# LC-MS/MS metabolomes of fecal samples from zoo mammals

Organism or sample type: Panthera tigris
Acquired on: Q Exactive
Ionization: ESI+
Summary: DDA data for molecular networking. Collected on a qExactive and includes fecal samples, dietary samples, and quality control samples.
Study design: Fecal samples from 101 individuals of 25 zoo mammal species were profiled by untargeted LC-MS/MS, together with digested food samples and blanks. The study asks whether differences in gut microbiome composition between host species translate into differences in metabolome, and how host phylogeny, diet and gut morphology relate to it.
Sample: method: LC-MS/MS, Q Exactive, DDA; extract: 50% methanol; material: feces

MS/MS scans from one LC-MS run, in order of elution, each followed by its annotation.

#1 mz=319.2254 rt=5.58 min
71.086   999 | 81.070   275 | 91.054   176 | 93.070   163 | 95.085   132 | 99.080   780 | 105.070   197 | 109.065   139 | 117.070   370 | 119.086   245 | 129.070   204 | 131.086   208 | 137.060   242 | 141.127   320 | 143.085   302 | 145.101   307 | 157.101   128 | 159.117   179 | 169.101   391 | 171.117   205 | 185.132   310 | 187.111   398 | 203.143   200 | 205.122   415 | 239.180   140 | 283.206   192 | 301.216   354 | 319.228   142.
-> Composition C20H31O3+; not identified further. (p = 1.00).
Peaks:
  319.228: C20H31O3+ (precursor)
  301.216: C20H29O2+ (loss of H2O)
  283.206: C20H27O+ (loss of 2 H2O)
  239.180: C18H23+ (loss of C2H8O3)
  205.122: C13H17O2+ (loss of C7H14O)
  203.143: C14H19O+ (loss of C6H12O2)
  187.111: C13H15O+ (loss of C7H16O2)
  185.132: C14H17+ (loss of C6H14O3)
  171.117: C13H15+ (loss of C7H16O3)
  169.101: C13H13+ (loss of C7H18O3)
  159.117: C12H15+ (loss of C8H16O3)
  157.101: C12H13+ (loss of C8H18O3)
  145.101: C11H13+ (loss of C9H18O3)
  143.085: C11H11+ (loss of C9H20O3)
  141.127: C9H17O+ (loss of C11H14O2)
  137.060: C8H9O2+ (loss of C12H22O)
  131.086: C10H11+ (loss of C10H20O3)
  129.070: C10H9+ (loss of C10H22O3)
  119.086: C9H11+
  117.070: C9H9+
  109.065: C7H9O+
  105.070: C8H9+
  99.080: C6H11O+
  95.085: C7H11+
  93.070: C7H9+
  91.054: C7H7+
  81.070: C6H9+
  71.086: C5H11+

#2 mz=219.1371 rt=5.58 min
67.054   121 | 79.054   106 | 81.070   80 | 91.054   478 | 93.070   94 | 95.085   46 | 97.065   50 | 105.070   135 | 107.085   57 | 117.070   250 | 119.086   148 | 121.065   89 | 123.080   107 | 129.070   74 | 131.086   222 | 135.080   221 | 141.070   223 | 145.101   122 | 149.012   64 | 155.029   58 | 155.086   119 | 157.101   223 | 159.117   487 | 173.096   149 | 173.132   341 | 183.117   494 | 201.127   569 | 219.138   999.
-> Composition C14H19O2+; not identified further. (p = 1.00).
Peaks:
  219.138: C14H19O2+ (precursor)
  201.127: C14H17O+ (loss of H2O)
  183.117: C14H15+ (loss of 2 H2O)
  173.132: C13H17+ (loss of CH2O2)
  173.096: C12H13O+ (loss of C2H6O)
  159.117: C12H15+ (loss of C2H4O2)
  157.101: C12H13+ (loss of C2H6O2)
  155.086: C12H11+ (loss of C2H8O2)
  145.101: C11H13+ (loss of C3H6O2)
  141.070: C11H9+ (loss of C3H10O2)
  135.080: C9H11O+ (loss of C5H8O)
  131.086: C10H11+ (loss of C4H8O2)
  129.070: C10H9+ (loss of C4H10O2)
  123.080: C8H11O+ (loss of C6H8O)
  121.065: C8H9O+ (loss of C6H10O)
  119.086: C9H11+ (loss of C5H8O2)
  117.070: C9H9+ (loss of C5H10O2)
  107.085: C8H11+ (loss of C6H8O2)
  105.070: C8H9+ (loss of C6H10O2)
  97.065: C6H9O+ (loss of C8H10O)
  95.085: C7H11+ (loss of C7H8O2)
  93.070: C7H9+ (loss of C7H10O2)
  91.054: C7H7+ (loss of C7H12O2)
  81.070: C6H9+ (loss of C8H10O2)
  79.054: C6H7+ (loss of C8H12O2)
  67.054: C5H7+ (loss of C9H12O2)

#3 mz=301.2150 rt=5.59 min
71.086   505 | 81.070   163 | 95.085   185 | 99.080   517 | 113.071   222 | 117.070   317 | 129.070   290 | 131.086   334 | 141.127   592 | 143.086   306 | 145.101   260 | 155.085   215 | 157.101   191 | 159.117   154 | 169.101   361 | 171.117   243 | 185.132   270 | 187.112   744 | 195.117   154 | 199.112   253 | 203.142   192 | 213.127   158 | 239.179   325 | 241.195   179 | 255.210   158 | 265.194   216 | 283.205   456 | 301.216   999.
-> Composition C20H29O2+; not identified further. (p = 0.99) Possibly an in-source product of 1.
Peaks:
  301.216: C20H29O2+ (precursor)
  283.205: C20H27O+ (loss of H2O)
  265.194: C20H25+ (loss of 2 H2O)
  255.210: C19H27+ (loss of CH2O2)
  241.195: C18H25+ (loss of C2H4O2)
  239.179: C18H23+ (loss of C2H6O2)
  213.127: C15H17O+ (loss of C5H12O)
  203.142: C14H19O+ (loss of C6H10O)
  199.112: C14H15O+ (loss of C6H14O)
  187.112: C13H15O+ (loss of C7H14O)
  185.132: C14H17+ (loss of C6H12O2)
  171.117: C13H15+ (loss of C7H14O2)
  169.101: C13H13+ (loss of C7H16O2)
  159.117: C12H15+ (loss of C8H14O2)
  157.101: C12H13+ (loss of C8H16O2)
  155.085: C12H11+ (loss of C8H18O2)
  145.101: C11H13+ (loss of C9H16O2)
  143.086: C11H11+ (loss of C9H18O2)
  141.127: C9H17O+ (loss of C11H12O)
  131.086: C10H11+ (loss of C10H18O2)
  129.070: C10H9+ (loss of C10H20O2)
  117.070: C9H9+ (loss of C11H20O2)
  99.080: C6H11O+
  95.085: C7H11+
  81.070: C6H9+
  71.086: C5H11+

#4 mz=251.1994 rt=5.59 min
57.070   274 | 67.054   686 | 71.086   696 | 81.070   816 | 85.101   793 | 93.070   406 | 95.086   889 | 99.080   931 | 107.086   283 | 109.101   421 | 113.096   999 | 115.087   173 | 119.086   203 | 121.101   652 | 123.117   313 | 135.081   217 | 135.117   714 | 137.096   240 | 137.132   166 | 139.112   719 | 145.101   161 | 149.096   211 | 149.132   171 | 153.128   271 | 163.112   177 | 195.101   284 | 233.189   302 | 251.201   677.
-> Composition C16H27O2+; not identified further. (p = 1.00).
Peaks:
  251.201: C16H27O2+ (precursor)
  233.189: C16H25O+ (loss of H2O)
  163.112: C11H15O+ (loss of C5H12O)
  153.128: C10H17O+ (loss of C6H10O)
  149.132: C11H17+ (loss of C5H10O2)
  149.096: C10H13O+ (loss of C6H14O)
  139.112: C9H15O+ (loss of C7H12O)
  137.132: C10H17+ (loss of C6H10O2)
  137.096: C9H13O+ (loss of C7H14O)
  135.117: C10H15+ (loss of C6H12O2)
  135.081: C9H11O+ (loss of C7H16O)
  123.117: C9H15+ (loss of C7H12O2)
  121.101: C9H13+ (loss of C7H14O2)
  119.086: C9H11+ (loss of C7H16O2)
  113.096: C7H13O+ (loss of C9H14O)
  109.101: C8H13+ (loss of C8H14O2)
  107.086: C8H11+ (loss of C8H16O2)
  99.080: C6H11O+ (loss of C10H16O)
  95.086: C7H11+ (loss of C9H16O2)
  93.070: C7H9+ (loss of C9H18O2)
  85.101: C6H13+ (loss of C10H14O2)
  81.070: C6H9+ (loss of C10H18O2)
  71.086: C5H11+ (loss of C11H16O2)
  67.054: C5H7+ (loss of C11H20O2)
  57.070: C4H9+ (loss of C12H18O2)

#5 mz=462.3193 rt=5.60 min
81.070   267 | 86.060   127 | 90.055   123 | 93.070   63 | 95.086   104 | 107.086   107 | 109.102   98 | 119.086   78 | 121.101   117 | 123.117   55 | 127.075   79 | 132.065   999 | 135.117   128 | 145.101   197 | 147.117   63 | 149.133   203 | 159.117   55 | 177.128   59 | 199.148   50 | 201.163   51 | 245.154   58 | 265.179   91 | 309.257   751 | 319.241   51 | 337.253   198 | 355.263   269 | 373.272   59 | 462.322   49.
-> Composition C27H44NO5+; not identified further. Likely class: Steroids and steroid derivatives. (p = 0.99).
Peaks:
  462.322: C27H44NO5+ (precursor)
  355.263: C24H35O2+ (loss of C3H9NO3)
  337.253: C24H33O+ (loss of C3H11NO4)
  319.241: C24H31+ (loss of C3H13NO5)
  309.257: C23H33+ (loss of C4H11NO5)
  265.179: C16H25O3+ (loss of C11H19NO2)
  245.154: C16H21O2+
  201.163: C15H21+
  199.148: C15H19+
  177.128: C12H17O+
  159.117: C12H15+
  149.133: C11H17+
  147.117: C11H15+
  145.101: C11H13+
  135.117: C10H15+
  132.065: C5H10NO3+
  127.075: C7H11O2+
  123.117: C9H15+
  121.101: C9H13+
  119.086: C9H11+
  109.102: C8H13+
  107.086: C8H11+
  95.086: C7H11+
  93.070: C7H9+
  90.055: C3H8NO2+
  86.060: C4H8NO+
  81.070: C6H9+

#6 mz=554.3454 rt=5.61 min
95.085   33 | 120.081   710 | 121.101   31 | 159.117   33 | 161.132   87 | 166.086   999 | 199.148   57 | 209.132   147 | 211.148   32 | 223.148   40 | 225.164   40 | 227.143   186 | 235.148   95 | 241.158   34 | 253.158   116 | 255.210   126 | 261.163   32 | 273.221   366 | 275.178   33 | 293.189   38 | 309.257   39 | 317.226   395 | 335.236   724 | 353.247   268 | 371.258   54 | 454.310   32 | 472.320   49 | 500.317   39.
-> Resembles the [M+H]+ spectrum of Phe-gMCA (CC(CCC(=O)NC(Cc1ccccc1)C(=O)O)C1CCC2C3C(O)C(O)C4CC(O)CCC4(C)C3CCC12C, m/z 556.3633); the precursor differs by -H2. 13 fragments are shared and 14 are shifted. So [M+H]+ of C33H47NO6. Treat the relationship as a lead only.
Peaks:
  500.317: C33H42NO3+ (loss of 3 H2O)
  472.320: C32H42NO2+ (loss of CH6O4)
  353.247: C24H33O2+
  335.236: C24H31O+
  317.226: C24H29+
  309.257: C23H33+
  253.158: C18H21O+
  241.158: C17H21O+
  235.148: C18H19+
  227.143: C16H19O+
  225.164: C17H21+
  223.148: C17H19+
  211.148: C16H19+
  209.132: C16H17+
  199.148: C15H19+
  166.086: C9H12NO2+
  161.132: C12H17+
  159.117: C12H15+
  120.081: C8H10N+
  95.085: C7H11+

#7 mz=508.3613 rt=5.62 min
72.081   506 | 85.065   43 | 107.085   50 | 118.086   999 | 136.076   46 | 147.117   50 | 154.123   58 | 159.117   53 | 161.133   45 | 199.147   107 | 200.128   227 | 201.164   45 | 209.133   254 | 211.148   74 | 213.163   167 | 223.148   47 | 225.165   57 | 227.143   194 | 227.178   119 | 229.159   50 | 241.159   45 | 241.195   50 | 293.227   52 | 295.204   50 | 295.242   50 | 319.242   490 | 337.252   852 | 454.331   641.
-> Val-CA, C29H49NO6, [M+H]+, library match (level 2). SMILES CC(C)C(NC(=O)CCC(C)C1CCC2C3C(O)CC4CC(O)CCC4(C)C3CC(O)C12C)C(=O)O.
Peaks:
  454.331: C29H44NO3+ (loss of 3 H2O)
  241.195: C18H25+
  241.159: C17H21O+
  229.159: C16H21O+
  227.178: C17H23+
  227.143: C16H19O+
  225.165: C17H21+
  223.148: C17H19+
  213.163: C16H21+
  211.148: C16H19+
  209.133: C16H17+
  201.164: C15H21+
  200.128: C10H18NO3+ (*C(C)CCC(=O)NC(C(=O)O)C(C)C)
  199.147: C15H19+
  161.133: C12H17+
  159.117: C12H15+
  154.123: C9H16NO+
  147.117: C11H15+
  118.086: C5H12NO2+ (*NC(C(=O)O)C(C)C)
  107.085: C8H11+
  85.065: C5H9O+

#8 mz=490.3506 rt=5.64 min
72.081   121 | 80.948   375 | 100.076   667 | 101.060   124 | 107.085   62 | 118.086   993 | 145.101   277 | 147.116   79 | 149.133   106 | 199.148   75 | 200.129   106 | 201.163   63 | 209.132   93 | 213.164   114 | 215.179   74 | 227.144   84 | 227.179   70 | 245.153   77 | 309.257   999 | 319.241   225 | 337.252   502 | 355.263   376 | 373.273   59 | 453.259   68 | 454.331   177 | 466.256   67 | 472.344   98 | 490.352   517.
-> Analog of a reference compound (CC(CCC(=O)OCC(C)(C)N)C1CCC2C3CCC4CC(O)CCC4(C)C3CC(=O)C12C); mass difference +27.9949, +CO. (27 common, 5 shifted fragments) Likely C29H47NO5, observed as [M+H]+. The link is tentative.
Peaks:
  490.352: C29H48NO5+ (precursor)
  454.331: C29H44NO3+ (loss of 2 H2O)
  373.273: C24H37O3+ (loss of C5H11NO2)
  355.263: C24H35O2+ (loss of C5H13NO3)
  309.257: C23H33+ (loss of C6H15NO5)
  245.153: C16H21O2+
  227.179: C17H23+
  215.179: C16H23+
  213.164: C16H21+
  201.163: C15H21+
  199.148: C15H19+
  149.133: C11H17+
  147.116: C11H15+
  145.101: C11H13+
  118.086: C5H12NO2+
  107.085: C8H11+
  100.076: C5H10NO+
  72.081: C4H10N+

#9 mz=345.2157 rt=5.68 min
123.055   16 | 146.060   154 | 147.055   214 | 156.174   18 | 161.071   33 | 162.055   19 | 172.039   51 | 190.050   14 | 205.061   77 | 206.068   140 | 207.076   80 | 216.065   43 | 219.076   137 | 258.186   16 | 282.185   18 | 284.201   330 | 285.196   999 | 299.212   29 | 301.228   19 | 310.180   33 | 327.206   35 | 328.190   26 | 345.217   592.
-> C20H29N2O3+; most likely C20H28N2O3 as [M+H]+. No structure assigned. (p = 0.86).
Peaks:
  345.217: C20H29N2O3+ (precursor)
  285.196: C18H25N2O+ (loss of C2H4O2)
  284.201: C19H26NO+ (loss of CH3NO2)
  219.076: C11H11N2O3+ (loss of C9H18)
  216.065: C12H10NO3+ (loss of C8H19N)
  207.076: C10H11N2O3+ (loss of C10H18)
  206.068: C10H10N2O3+•
  205.061: C10H9N2O3+ (loss of C10H20)
  172.039: C10H6NO2+ (loss of C10H23NO)
  147.055: C8H7N2O+ (loss of C12H22O2)
  146.060: C9H8NO+ (loss of C11H21NO2)

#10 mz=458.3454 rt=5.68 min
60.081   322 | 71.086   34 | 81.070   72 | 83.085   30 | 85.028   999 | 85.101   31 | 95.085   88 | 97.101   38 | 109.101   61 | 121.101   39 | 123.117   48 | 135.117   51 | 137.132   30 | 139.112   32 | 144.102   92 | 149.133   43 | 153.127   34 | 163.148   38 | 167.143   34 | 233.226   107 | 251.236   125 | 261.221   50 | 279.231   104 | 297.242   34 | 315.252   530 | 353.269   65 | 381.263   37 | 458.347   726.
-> [M+H]+ of CAR 18:1;O2, C25H47NO6 (rule-based lipid annotation). The places of the oxygens and of any double bond are not determined.
Peaks:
  458.347: C25H48NO6+ (precursor)
  353.269: C21H37O4+ (loss of C4H11NO2)
  315.252: C18H35O4+ (loss of C7H13NO2)
  279.231: C18H31O2+ (loss of C7H17NO4)
  251.236: C17H31O+
  233.226: C17H29+
  149.133: C11H17+
  144.102: C7H14NO2+
  135.117: C10H15+
  123.117: C9H15+
  109.101: C8H13+
  95.085: C7H11+
  85.028: C4H5O2+
  81.070: C6H9+
  60.081: C3H10N+

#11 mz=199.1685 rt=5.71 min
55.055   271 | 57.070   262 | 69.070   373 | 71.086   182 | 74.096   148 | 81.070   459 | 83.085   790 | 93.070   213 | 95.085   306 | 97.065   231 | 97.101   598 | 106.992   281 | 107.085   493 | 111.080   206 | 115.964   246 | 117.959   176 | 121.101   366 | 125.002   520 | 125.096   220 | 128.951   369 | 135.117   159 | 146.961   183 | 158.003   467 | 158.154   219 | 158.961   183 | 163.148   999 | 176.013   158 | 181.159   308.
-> Composition C12H23O2+; not identified further. (p = 1.00).
Peaks:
  181.159: C12H21O+ (loss of H2O)
  163.148: C12H19+ (loss of 2 H2O)
  135.117: C10H15+ (loss of C2H8O2)
  125.096: C8H13O+ (loss of C4H10O)
  121.101: C9H13+ (loss of C3H10O2)
  111.080: C7H11O+ (loss of C5H12O)
  107.085: C8H11+ (loss of C4H12O2)
  97.101: C7H13+ (loss of C5H10O2)
  97.065: C6H9O+ (loss of C6H14O)
  95.085: C7H11+ (loss of C5H12O2)
  93.070: C7H9+ (loss of C5H14O2)
  83.085: C6H11+ (loss of C6H12O2)
  81.070: C6H9+ (loss of C6H14O2)
  71.086: C5H11+ (loss of C7H12O2)
  69.070: C5H9+ (loss of C7H14O2)
  57.070: C4H9+ (loss of C8H14O2)
  55.055: C4H7+ (loss of C8H16O2)

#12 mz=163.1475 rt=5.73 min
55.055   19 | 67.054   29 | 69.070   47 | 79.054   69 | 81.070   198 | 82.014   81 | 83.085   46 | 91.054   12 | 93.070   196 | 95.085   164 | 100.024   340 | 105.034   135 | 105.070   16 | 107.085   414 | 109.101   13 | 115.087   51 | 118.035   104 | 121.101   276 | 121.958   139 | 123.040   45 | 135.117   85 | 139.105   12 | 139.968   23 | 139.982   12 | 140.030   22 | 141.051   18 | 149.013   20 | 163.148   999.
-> Composition C12H19+; not identified further. (p = 0.98).
Peaks:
  163.148: C12H19+ (precursor)
  135.117: C10H15+ (loss of C2H4)
  121.101: C9H13+ (loss of C3H6)
  107.085: C8H11+ (loss of C4H8)
  95.085: C7H11+ (loss of C5H8)
  93.070: C7H9+ (loss of C5H10)
  83.085: C6H11+ (loss of C6H8)
  81.070: C6H9+ (loss of C6H10)
  79.054: C6H7+ (loss of C6H12)
  69.070: C5H9+ (loss of C7H10)
  67.054: C5H7+ (loss of C7H12)
  55.055: C4H7+ (loss of C8H12)

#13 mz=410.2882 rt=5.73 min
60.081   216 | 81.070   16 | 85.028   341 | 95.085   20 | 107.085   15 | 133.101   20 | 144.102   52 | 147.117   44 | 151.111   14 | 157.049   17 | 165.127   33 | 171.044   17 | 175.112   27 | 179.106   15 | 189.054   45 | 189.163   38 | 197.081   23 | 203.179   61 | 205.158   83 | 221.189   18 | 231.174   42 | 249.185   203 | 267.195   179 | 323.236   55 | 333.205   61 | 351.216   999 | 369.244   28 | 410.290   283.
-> Composition C23H40NO5+; not identified further. Likely class: Fatty Acyls. (p = 0.96).
Peaks:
  410.290: C23H40NO5+ (precursor)
  351.216: C20H31O5+ (loss of C3H9N)
  333.205: C20H29O4+ (loss of C3H11NO)
  267.195: C16H27O3+ (loss of C7H13NO2)
  249.185: C16H25O2+ (loss of C7H15NO3)
  231.174: C16H23O+ (loss of C7H17NO4)
  205.158: C14H21O+
  203.179: C15H23+
  189.054: C11H9O3+
  147.117: C11H15+
  144.102: C7H14NO2+
  85.028: C4H5O2+
  60.081: C3H10N+

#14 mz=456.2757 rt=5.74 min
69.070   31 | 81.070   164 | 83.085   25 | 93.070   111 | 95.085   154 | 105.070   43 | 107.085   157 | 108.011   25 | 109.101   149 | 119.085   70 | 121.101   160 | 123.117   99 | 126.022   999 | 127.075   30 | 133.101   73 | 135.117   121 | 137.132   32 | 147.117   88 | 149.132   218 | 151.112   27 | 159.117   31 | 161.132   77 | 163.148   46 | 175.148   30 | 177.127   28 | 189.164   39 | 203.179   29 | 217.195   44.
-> Composition C24H42NO5S+; not identified further. (p = 0.98).
Peaks:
  217.195: C16H25+
  163.148: C12H19+
  161.132: C12H17+
  149.132: C11H17+
  147.117: C11H15+
  135.117: C10H15+
  133.101: C10H13+
  126.022: C2H8NO3S+
  123.117: C9H15+
  121.101: C9H13+
  119.085: C9H11+
  109.101: C8H13+
  107.085: C8H11+
  105.070: C8H9+
  95.085: C7H11+
  93.070: C7H9+
  81.070: C6H9+

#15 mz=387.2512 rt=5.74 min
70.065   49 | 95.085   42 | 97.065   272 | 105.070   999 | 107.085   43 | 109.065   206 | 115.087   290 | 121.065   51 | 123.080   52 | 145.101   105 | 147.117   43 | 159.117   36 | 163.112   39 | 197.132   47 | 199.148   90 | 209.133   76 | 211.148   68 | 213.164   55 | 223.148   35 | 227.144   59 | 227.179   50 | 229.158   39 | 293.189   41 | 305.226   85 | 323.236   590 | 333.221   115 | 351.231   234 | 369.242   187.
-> Composition C24H35O4+; not identified further. Likely class: Steroids and steroid derivatives. (p = 1.00).
Peaks:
  369.242: C24H33O3+ (loss of H2O)
  351.231: C24H31O2+ (loss of 2 H2O)
  333.221: C24H29O+ (loss of 3 H2O)
  323.236: C23H31O+ (loss of CH2O2 + H2O)
  305.226: C23H29+ (loss of CH6O4)
  293.189: C21H25O+ (loss of C3H10O3)
  227.179: C17H23+ (loss of C7H12O4)
  227.144: C16H19O+ (loss of C8H16O3)
  213.164: C16H21+ (loss of C8H14O4)
  211.148: C16H19+ (loss of C8H16O4)
  209.133: C16H17+ (loss of C8H18O4)
  199.148: C15H19+ (loss of C9H16O4)
  197.132: C15H17+ (loss of C9H18O4)
  147.117: C11H15+
  145.101: C11H13+
  123.080: C8H11O+
  121.065: C8H9O+
  109.065: C7H9O+
  107.085: C8H11+
  105.070: C8H9+
  97.065: C6H9O+
  95.085: C7H11+

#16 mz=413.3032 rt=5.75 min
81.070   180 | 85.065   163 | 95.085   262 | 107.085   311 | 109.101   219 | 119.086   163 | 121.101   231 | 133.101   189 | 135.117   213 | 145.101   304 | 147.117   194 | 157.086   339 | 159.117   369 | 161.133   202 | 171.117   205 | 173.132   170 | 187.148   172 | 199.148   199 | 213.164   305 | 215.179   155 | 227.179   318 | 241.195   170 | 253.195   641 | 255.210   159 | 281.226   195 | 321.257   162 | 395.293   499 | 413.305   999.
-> Level 3: related to the [M+H-2H2O]+ ion of a known compound, CC(CCC(O)C(C)C(=O)O)C1CCC2C3C(O)CC4CC(O)CCC4(C)C3CCC12C, with -H2 (-2.0157 Da). (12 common, 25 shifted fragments) That gives C27H41O3+. The link is tentative.
Peaks:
  413.305: C27H41O3+ (precursor)
  395.293: C27H39O2+ (loss of H2O)
  321.257: C24H33+ (loss of C3H8O3)
  281.226: C21H29+ (loss of C6H12O3)
  255.210: C19H27+ (loss of C8H14O3)
  253.195: C19H25+ (loss of C8H16O3)
  241.195: C18H25+ (loss of C9H16O3)
  227.179: C17H23+ (loss of C10H18O3)
  215.179: C16H23+ (loss of C11H18O3)
  213.164: C16H21+
  199.148: C15H19+
  187.148: C14H19+
  173.132: C13H17+
  171.117: C13H15+
  161.133: C12H17+
  159.117: C12H15+
  157.086: C8H13O3+
  147.117: C11H15+
  145.101: C11H13+
  135.117: C10H15+
  133.101: C10H13+
  121.101: C9H13+
  119.086: C9H11+
  109.101: C8H13+
  107.085: C8H11+
  95.085: C7H11+

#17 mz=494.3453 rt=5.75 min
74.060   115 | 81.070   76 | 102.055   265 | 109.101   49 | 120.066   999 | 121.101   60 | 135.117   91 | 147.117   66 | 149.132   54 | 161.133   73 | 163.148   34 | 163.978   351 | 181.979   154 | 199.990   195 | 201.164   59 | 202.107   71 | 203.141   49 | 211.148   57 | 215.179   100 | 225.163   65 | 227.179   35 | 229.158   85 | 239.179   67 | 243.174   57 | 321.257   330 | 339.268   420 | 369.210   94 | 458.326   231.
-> Thr-DCA, CC(O)C(NC(=O)CCC(C)C1CCC2C3CCC4CC(O)CCC4(C)C3CC(O)C12C)C(=O)O or a close isomer (C28H47NO6, [M+H]+). Likely class: Steroids and steroid derivatives. (p = 0.92).
Ranked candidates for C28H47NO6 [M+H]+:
  Thr-DCA, CC(O)C(NC(=O)CCC(C)C1CCC2C3CCC4CC(O)CCC4(C)C3CC(O)C12C)C(=O)O 0.10
  CC(CCC(=O)NC(CCO)C(=O)O)C1CCC2C3CCC4CC(O)CCC4(C)C3CC(O)C12C (in silico) 0.03
  not listed 0.87
Peaks:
  458.326: C28H44NO4+ (loss of 2 H2O)
  243.174: C17H23O+
  239.179: C18H23+
  229.158: C16H21O+
  225.163: C17H21+
  215.179: C16H23+
  211.148: C16H19+
  202.107: C9H16NO4+
  201.164: C15H21+
  161.133: C12H17+
  149.132: C11H17+
  147.117: C11H15+
  135.117: C10H15+
  121.101: C9H13+
  120.066: C4H10NO3+
  109.101: C8H13+
  102.055: C4H8NO2+
  81.070: C6H9+
  74.060: C3H8NO+

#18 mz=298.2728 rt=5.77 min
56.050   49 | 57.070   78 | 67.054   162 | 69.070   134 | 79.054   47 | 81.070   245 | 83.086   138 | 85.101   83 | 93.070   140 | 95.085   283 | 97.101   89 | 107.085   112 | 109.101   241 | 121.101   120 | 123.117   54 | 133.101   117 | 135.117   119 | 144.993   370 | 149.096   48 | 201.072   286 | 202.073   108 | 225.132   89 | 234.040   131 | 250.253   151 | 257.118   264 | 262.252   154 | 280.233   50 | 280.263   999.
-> Composition C18H36NO2+; not identified further. (p = 0.99).
Peaks:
  280.263: C18H34NO+ (loss of H2O)
  262.252: C18H32N+ (loss of 2 H2O)
  250.253: C17H32N+ (loss of CH4O2)
  149.096: C10H13O+ (loss of C8H23NO)
  135.117: C10H15+ (loss of C8H21NO2)
  133.101: C10H13+ (loss of C8H23NO2)
  123.117: C9H15+ (loss of C9H21NO2)
  121.101: C9H13+ (loss of C9H23NO2)
  109.101: C8H13+ (loss of C10H23NO2)
  107.085: C8H11+ (loss of C10H25NO2)
  97.101: C7H13+
  95.085: C7H11+
  93.070: C7H9+
  85.101: C6H13+
  83.086: C6H11+
  81.070: C6H9+
  79.054: C6H7+
  69.070: C5H9+
  67.054: C5H7+
  57.070: C4H9+
  56.050: C3H6N+

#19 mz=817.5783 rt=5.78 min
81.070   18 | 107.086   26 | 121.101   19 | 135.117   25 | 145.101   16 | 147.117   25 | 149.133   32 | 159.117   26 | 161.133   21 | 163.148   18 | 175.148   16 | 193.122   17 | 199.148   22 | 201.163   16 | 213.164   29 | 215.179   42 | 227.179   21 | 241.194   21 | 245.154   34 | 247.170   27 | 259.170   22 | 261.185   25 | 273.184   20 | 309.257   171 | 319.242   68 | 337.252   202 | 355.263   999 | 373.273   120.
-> Composition C48H81O10+; not identified further. Likely class: Steroids and steroid derivatives. (p = 1.00).
Ranked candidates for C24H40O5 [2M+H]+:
  cholic acid, CC(CCC(=O)O)C1CCC2C3C(O)CC4CC(O)CCC4(C)C3CC(O)C12C 0.30
  not listed 0.70
Peaks:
  373.273: C24H37O3+
  355.263: C24H35O2+
  337.252: C24H33O+
  319.242: C24H31+
  309.257: C23H33+
  215.179: C16H23+

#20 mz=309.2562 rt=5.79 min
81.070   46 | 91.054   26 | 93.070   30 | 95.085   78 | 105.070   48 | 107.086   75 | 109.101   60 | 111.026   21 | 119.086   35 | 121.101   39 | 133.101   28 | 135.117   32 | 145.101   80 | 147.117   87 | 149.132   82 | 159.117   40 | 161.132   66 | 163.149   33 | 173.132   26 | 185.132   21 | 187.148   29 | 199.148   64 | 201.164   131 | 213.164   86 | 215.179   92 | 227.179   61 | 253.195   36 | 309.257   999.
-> Composition C23H33+; not identified further. Possibly formed in the source. (p = 0.98).
Peaks:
  309.257: C23H33+ (precursor)
  253.195: C19H25+ (loss of C4H8)
  227.179: C17H23+ (loss of C6H10)
  215.179: C16H23+ (loss of C7H10)
  213.164: C16H21+ (loss of C7H12)
  201.164: C15H21+ (loss of C8H12)
  199.148: C15H19+ (loss of C8H14)
  187.148: C14H19+ (loss of C9H14)
  185.132: C14H17+ (loss of C9H16)
  173.132: C13H17+ (loss of C10H16)
  163.149: C12H19+ (loss of C11H14)
  161.132: C12H17+ (loss of C11H16)
  159.117: C12H15+ (loss of C11H18)
  149.132: C11H17+ (loss of C12H16)
  147.117: C11H15+ (loss of C12H18)
  145.101: C11H13+ (loss of C12H20)
  135.117: C10H15+ (loss of C13H18)
  133.101: C10H13+ (loss of C13H20)
  121.101: C9H13+ (loss of C14H20)
  119.086: C9H11+ (loss of C14H22)
  109.101: C8H13+
  107.086: C8H11+
  105.070: C8H9+
  95.085: C7H11+
  93.070: C7H9+
  91.054: C7H7+
  81.070: C6H9+

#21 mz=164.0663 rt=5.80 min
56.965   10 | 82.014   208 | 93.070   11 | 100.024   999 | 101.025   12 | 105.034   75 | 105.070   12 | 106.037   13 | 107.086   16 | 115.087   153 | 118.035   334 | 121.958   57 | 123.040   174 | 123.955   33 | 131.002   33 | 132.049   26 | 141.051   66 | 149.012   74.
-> Not annotated.

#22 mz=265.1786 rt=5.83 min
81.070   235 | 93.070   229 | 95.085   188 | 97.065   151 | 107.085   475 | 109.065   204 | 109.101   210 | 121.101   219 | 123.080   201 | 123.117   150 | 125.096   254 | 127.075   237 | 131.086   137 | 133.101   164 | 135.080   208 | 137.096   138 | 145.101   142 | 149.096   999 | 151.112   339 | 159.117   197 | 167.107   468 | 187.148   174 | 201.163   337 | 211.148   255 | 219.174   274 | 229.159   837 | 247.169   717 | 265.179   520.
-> Composition C16H25O3+; not identified further. (p = 1.00).
Peaks:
  265.179: C16H25O3+ (precursor)
  247.169: C16H23O2+ (loss of H2O)
  229.159: C16H21O+ (loss of 2 H2O)
  219.174: C15H23O+ (loss of CH2O2)
  211.148: C16H19+ (loss of 3 H2O)
  201.163: C15H21+ (loss of CH2O2 + H2O)
  187.148: C14H19+ (loss of C2H6O3)
  167.107: C10H15O2+ (loss of C6H10O)
  159.117: C12H15+ (loss of C4H10O3)
  151.112: C10H15O+ (loss of C6H10O2)
  149.096: C10H13O+ (loss of C6H12O2)
  145.101: C11H13+ (loss of C5H12O3)
  137.096: C9H13O+ (loss of C7H12O2)
  135.080: C9H11O+ (loss of C7H14O2)
  133.101: C10H13+ (loss of C6H12O3)
  131.086: C10H11+ (loss of C6H14O3)
  127.075: C7H11O2+ (loss of C9H14O)
  125.096: C8H13O+ (loss of C8H12O2)
  123.117: C9H15+ (loss of C7H10O3)
  123.080: C8H11O+ (loss of C8H14O2)
  121.101: C9H13+ (loss of C7H12O3)
  109.101: C8H13+ (loss of C8H12O3)
  109.065: C7H9O+ (loss of C9H16O2)
  107.085: C8H11+ (loss of C8H14O3)
  97.065: C6H9O+ (loss of C10H16O2)
  95.085: C7H11+ (loss of C9H14O3)
  93.070: C7H9+ (loss of C9H16O3)
  81.070: C6H9+ (loss of C10H16O3)
